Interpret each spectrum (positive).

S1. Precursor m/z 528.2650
192.1223 100 C8H18NO4+
99.0435 41 C5H7O2+
159.0645 20 C7H11O4+
338.1791 16 C14H28NO8+ (loss of C8H14O5)
174.1117 12 C8H16NO3+
173.0804 12 C8H13O4+
111.0435 9 C6H7O2+
160.0960 9 C7H14NO3+
85.0281 8 C4H5O2+
142.0857 6 C7H12NO2+
113.0588 5 C6H9O2+
324.1636 5 C13H26NO8+
98.0592 4 C5H8NO+
118.0855 4 C5H12NO2+
129.0535 4 C6H9O3+
Call: Ion C22H42NO13+, likely [M+H]+ of C22H41NO13; structure open. (p = 0.93). Eluted at 54 s.

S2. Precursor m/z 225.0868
225.0864 100 C10H13N2O4+ (precursor)
207.0758 26 C10H11N2O3+ (loss of H2O)
179.0809 3 C9H11N2O2+ (loss of CH2O2)
161.0704 3 C9H9N2O+ (loss of CH2O2 + H2O)
164.0700 2 C9H10NO2+ (loss of CH3NO2)
197.0945 1
Call: Ion C10H13N2O4+, likely [M+H]+ of C10H12N2O4; structure open. (p = 0.89). Eluted at 159 s.

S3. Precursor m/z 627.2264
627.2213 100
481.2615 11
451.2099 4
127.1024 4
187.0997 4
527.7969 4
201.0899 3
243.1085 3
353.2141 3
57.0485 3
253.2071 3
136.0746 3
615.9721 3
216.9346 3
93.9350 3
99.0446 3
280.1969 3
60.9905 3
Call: Not annotated. Eluted at 215 s.

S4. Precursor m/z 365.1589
365.1562 100 C19H25O7+ (precursor)
347.1489 18 C19H23O6+ (loss of H2O)
301.1422 15 C18H21O4+ (loss of CH2O2 + H2O)
319.1542 14 C18H23O5+ (loss of CH2O2)
287.1267 13 C17H19O4+ (loss of C2H6O3)
323.1237 12
329.1379 10 C19H21O5+ (loss of 2 H2O)
305.1393 10
259.1306 8 C16H19O3+ (loss of C3H6O4)
255.1375 8 C17H19O2+ (loss of C2H6O5)
305.1083 8
319.1242 7
291.1293 7
333.1373 7
347.1121 7
273.1470 7 C17H21O3+ (loss of C2H4O4)
283.1322 6 C18H19O3+ (loss of CH6O4)
269.1163 6 C17H17O3+ (loss of C2H8O4)
Call: Ion C19H25O7+, likely [M+H]+ of C19H24O7; structure open. (p = 0.95). Eluted at 303 s.

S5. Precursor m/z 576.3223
117.0540 100 C5H9O3+
133.0853 23 C6H13O3+
89.0591 23 C4H9O2+
161.0802 10 C7H13O4+
103.0748 8 C5H11O2+
59.0494 5 C3H7O+
147.1012 5 C7H15O3+
177.1114 5 C8H17O4+
Call: Ion C24H50NO14+, likely [M+NH4]+ of C24H46O14; structure open. (p = 0.98). Eluted at 315 s.
Candidates for C24H46O14 [M+NH4]+, with the chance of each: O=C(O)CCOCCOCCOCCOCCOCCOCCOCCOCCOCCOCCC(=O)O: 24% | COC(=O)COCCOCCOCCOCCOCCOCCOCCOCCOCCOCC(=O)OC: 22% | something else: 54%

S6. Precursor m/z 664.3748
117.0541 100 C5H9O3+
89.0592 34 C4H9O2+
133.0854 29 C6H13O3+
161.0804 11 C7H13O4+
59.0487 9 C3H7O+
147.1010 8 C7H15O3+
103.0746 7 C5H11O2+
87.0435 6 C4H7O2+
177.1114 4 C8H17O4+
Call: Ion C28H58NO16+, likely [M+NH4]+ of C28H54O16; structure open. (p = 0.99). Eluted at 329 s.
Candidates for C28H54O16 [M+NH4]+, with the chance of each: COC(=O)COCCOCCOCCOCCOCCOCCOCCOCCOCCOCCOCCOCC(=O)OC: 46% | O=C(O)CCOCCOCCOCCOCCOCCOCCOCCOCCOCCOCCOCCOCCC(=O)O: 20% | something else: 34%

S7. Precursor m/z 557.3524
187.1321 100 C10H19O3+
169.1216 20 C10H17O2+
89.0591 12 C4H9O2+
133.0853 12 C6H13O3+
Call: Ion formula C26H53O12+; adduct and structure open. (p = 0.99). Eluted at 339 s.

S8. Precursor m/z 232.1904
106.0858 100 C4H12NO2+ (loss of C8H14O)
88.0752 68 C4H10NO+ (loss of C8H16O2)
171.1375 65 C10H19O2+ (loss of C2H7NO)
232.1897 39 C12H26NO3+ (precursor)
214.1797 5 C12H24NO2+ (loss of H2O)
Call: Ion C12H26NO3+, likely [M+H]+ of C12H25NO3; structure open. (p = 0.97). Eluted at 342 s.
Candidates for C12H25NO3 [M+H]+, with the chance of each: N,N-bis(2-hydroxyethyl)octanamide, CCCCCCCC(=O)N(CCO)CCO: 41% | 2-(2-hydroxyethylamino)ethyl octanoate, CCCCCCCC(=O)OCCNCCO: 20% | something else: 39%

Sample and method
Source given for the study: environmental samples
Instrument: LTQ Orbitrap Elite
Material: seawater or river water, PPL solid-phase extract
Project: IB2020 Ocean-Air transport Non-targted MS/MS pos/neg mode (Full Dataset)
